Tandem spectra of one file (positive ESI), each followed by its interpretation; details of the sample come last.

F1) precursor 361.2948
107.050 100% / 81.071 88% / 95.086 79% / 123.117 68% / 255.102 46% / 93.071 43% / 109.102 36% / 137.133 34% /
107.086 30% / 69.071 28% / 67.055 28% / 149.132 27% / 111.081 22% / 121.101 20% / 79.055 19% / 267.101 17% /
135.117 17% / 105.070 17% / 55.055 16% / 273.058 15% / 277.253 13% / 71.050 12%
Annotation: Likely formula C20H40O5 ([M+H]+, ion C20H41O5+). Likely class: Prenol lipids. Collision energy 27.5.

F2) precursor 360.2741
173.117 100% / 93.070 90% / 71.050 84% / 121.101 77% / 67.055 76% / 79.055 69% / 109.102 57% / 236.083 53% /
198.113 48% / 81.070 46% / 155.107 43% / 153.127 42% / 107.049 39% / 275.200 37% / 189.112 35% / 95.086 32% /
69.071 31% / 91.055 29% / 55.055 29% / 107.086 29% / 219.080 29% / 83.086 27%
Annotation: Composition C19H38NO5+; not identified further. Collision energy 27.5.

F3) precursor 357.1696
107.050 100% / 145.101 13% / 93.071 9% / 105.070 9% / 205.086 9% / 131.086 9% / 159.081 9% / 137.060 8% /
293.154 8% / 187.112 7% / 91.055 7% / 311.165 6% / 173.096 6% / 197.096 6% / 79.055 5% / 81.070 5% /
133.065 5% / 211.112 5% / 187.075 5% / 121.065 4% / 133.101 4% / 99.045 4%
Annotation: Composition C21H25O5+; not identified further. Collision energy 27.5.

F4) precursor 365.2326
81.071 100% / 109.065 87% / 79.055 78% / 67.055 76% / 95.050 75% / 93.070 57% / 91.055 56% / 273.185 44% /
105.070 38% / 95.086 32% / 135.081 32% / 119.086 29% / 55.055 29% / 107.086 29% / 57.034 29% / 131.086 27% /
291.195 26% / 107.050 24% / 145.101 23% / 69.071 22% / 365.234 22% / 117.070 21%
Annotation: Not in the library, but it fragments like 4-acetyloxy-8-(3-oxo-2-pent-2-enylcyclopenten-1-yl)octanoic acid (CCC=CCC1=C(CCCCC(CCC(=O)O)OC(C)=O)CCC1=O) offset by +14.0157 = +CH2. 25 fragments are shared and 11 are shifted. Formula C21H32O5, [M+H]+. Most simply one more CH2 (methylated form or homolog), position undetermined. The link is tentative. Collision energy 27.5.

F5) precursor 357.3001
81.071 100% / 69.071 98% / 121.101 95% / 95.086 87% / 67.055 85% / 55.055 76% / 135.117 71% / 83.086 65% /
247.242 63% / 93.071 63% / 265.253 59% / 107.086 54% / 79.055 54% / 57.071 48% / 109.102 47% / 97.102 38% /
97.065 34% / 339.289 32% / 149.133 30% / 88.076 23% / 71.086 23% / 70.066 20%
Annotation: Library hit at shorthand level: MG 18:1 | C21H40O4 | [M+H]+. The chain is known only by its carbons and double bonds. Compound class: monoacylglycerol. Collision energy 27.5.

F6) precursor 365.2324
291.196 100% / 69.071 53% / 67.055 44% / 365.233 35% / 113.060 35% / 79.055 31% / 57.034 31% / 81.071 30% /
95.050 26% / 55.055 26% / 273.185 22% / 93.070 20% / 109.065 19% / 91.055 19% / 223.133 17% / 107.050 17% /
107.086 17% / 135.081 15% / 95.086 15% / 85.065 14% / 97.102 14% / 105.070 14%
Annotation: Composition C21H33O5+; not identified further. Collision energy 27.5.

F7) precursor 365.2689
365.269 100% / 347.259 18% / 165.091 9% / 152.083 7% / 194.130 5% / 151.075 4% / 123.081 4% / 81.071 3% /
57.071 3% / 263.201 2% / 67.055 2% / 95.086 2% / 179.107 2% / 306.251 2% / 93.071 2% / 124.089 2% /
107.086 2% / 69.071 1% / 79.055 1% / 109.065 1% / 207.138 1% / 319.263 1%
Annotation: Composition C22H37O4+; not identified further. Collision energy 27.5.

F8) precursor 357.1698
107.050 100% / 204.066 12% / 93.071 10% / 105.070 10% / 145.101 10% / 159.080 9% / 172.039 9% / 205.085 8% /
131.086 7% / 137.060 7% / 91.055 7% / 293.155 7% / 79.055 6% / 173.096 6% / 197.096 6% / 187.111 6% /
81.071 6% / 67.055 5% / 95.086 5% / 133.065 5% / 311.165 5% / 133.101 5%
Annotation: Composition C21H25O5+; not identified further. Collision energy 27.5.

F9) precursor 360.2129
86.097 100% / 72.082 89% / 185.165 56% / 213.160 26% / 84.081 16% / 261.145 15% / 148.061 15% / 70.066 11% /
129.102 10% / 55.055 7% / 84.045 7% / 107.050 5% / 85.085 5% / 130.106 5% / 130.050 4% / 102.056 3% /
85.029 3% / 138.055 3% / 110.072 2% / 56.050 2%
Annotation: Likely formula C16H29N3O6 ([M+H]+, ion C16H30N3O6+). Likely class: Polypeptides. Collision energy 27.5.
Chance of each structure for C16H29N3O6 [M+H]+: 0.48 Ile-Val-Glu, CCC(C)C(N)C(=O)NC(C(=O)NC(CCC(=O)O)C(=O)O)C(C)C | 0.06 Leu-Val-Glu, CC(C)CC(N)C(=O)NC(C(=O)NC(CCC(=O)O)C(=O)O)C(C)C | 0.04 Val-Ile-Glu, CCC(C)C(NC(=O)C(N)C(C)C)C(=O)NC(CCC(=O)O)C(=O)O | 0.42 other

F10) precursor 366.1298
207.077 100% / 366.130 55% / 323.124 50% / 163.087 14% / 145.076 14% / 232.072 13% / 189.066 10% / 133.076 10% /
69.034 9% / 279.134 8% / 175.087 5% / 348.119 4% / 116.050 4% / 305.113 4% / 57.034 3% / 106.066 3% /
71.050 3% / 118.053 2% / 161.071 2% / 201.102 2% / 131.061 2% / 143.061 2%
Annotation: Likely formula C16H19N3O7 ([M+H]+, ion C16H20N3O7+). Collision energy 27.5.

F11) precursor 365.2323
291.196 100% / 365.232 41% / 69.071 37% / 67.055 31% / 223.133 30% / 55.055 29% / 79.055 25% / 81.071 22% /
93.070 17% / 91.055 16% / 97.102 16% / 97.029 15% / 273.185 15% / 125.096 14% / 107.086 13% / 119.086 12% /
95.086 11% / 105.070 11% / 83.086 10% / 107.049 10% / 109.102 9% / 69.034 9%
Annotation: Composition C21H33O5+; not identified further. Collision energy 27.5.

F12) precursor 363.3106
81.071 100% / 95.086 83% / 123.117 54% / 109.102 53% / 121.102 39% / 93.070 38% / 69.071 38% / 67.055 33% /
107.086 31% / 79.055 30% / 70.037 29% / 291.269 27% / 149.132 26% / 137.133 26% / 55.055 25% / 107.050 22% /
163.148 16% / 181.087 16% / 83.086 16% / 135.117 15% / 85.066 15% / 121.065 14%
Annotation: Likely formula C20H42O5 ([M+H]+, ion C20H43O5+). Collision energy 27.5.

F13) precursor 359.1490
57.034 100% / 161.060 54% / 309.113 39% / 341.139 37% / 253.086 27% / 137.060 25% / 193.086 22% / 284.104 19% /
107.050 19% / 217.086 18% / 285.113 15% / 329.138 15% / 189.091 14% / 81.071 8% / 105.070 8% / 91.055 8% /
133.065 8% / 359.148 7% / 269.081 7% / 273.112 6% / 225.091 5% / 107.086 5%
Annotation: Composition C20H23O6+; not identified further. Collision energy 27.5.

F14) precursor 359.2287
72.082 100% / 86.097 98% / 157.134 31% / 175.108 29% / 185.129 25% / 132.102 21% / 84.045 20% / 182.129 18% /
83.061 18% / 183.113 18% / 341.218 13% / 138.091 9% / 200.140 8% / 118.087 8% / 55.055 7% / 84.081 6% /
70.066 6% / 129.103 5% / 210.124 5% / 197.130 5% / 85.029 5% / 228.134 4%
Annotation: Likely formula C16H30N4O5 ([M+H]+, ion C16H31N4O5+). Collision energy 27.5.

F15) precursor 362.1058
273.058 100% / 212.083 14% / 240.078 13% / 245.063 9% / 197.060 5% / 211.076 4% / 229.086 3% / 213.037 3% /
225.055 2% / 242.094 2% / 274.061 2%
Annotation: Unassigned. Collision energy 27.5.

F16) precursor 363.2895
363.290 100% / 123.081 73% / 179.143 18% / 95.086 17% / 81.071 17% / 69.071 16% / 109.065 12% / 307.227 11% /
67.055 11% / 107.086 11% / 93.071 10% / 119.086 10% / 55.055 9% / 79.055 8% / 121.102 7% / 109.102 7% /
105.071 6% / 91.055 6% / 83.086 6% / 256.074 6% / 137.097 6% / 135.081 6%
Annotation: Likely formula C23H38O3 ([M+H]+, ion C23H39O3+). Collision energy 27.5.
Chance of each structure for C23H38O3 [M+H]+: 0.29 methyl 11-(3,4-dimethyl-5-pentylfuran-2-yl)undec-10-enoate, CCCCCc1oc(C=CCCCCCCCCC(=O)OC)c(C)c1C | 0.71 other

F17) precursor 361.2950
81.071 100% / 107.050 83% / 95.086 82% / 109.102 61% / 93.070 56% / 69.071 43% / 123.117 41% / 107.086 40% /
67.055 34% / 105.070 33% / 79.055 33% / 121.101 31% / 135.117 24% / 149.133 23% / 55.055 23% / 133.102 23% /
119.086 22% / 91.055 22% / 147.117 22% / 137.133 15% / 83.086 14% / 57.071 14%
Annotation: Likely formula C20H40O5 ([M+H]+, ion C20H41O5+). Likely class: Prenol lipids. Collision energy 27.5.

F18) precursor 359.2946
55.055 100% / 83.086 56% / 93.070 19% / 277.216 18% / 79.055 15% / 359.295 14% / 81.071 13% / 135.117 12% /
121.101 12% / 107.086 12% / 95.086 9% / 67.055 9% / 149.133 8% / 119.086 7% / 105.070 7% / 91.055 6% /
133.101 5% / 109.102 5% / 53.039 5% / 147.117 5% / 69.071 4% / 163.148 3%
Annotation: Composition C24H39O2+; not identified further. Collision energy 27.5.

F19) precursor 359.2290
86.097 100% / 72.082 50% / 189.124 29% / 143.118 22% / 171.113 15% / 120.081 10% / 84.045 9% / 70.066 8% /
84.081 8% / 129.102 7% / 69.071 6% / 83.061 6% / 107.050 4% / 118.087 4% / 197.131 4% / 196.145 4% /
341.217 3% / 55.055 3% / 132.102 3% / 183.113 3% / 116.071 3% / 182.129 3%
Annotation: Likely formula C16H30N4O5 ([M+H]+, ion C16H31N4O5+). Collision energy 27.5.

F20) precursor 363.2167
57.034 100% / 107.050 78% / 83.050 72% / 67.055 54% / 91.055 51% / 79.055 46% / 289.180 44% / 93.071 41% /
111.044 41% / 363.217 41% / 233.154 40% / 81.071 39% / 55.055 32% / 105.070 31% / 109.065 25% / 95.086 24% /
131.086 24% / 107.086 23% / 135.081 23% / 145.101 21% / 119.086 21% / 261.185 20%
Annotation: Composition C21H31O5+; not identified further. Collision energy 27.5.

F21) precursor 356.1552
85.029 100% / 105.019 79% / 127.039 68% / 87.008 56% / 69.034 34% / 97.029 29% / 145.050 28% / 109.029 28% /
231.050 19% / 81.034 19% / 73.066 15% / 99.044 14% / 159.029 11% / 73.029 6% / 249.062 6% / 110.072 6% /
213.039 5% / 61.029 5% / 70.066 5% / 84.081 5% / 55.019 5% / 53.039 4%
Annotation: Likely formula C13H22O10 ([M+NH4]+, ion C13H26NO10+). Collision energy 27.5.

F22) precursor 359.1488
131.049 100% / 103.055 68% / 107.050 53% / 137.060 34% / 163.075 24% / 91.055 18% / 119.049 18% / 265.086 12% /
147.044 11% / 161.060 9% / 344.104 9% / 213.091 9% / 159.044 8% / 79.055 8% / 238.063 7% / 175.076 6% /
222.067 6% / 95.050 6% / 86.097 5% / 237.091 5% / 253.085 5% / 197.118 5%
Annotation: Composition C20H23O6+; not identified further. Collision energy 27.5.

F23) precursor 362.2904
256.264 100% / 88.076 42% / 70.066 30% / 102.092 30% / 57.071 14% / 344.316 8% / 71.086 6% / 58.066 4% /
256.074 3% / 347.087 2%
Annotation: Composition C19H40NO5+; not identified further. Collision energy 27.5.

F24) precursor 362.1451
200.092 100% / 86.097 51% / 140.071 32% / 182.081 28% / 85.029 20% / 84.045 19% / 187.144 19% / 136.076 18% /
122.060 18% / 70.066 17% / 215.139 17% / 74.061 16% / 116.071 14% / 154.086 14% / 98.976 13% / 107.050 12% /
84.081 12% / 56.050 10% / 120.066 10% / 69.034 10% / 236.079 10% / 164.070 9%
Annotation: Composition C15H24NO9+; not identified further. Collision energy 27.5.

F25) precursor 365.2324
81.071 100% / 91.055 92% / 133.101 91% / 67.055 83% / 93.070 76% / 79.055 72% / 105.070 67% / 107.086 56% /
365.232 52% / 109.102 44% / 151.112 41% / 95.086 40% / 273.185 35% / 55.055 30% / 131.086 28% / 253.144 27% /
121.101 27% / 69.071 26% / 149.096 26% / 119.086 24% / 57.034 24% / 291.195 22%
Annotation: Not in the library, but it fragments like 4-acetyloxy-8-(3-oxo-2-pent-2-enylcyclopenten-1-yl)octanoic acid (CCC=CCC1=C(CCCCC(CCC(=O)O)OC(C)=O)CCC1=O) offset by +14.0157 = +CH2. 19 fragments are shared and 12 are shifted. Likely C21H32O5, observed as [M+H]+. The formula is firmer than the structure. Collision energy 27.5.

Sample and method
Study organism: Bletilla striata
Instrument: Q Exactive
Study: Reference metabolome of Bletilla striata, several tissues, redundant spectra removed
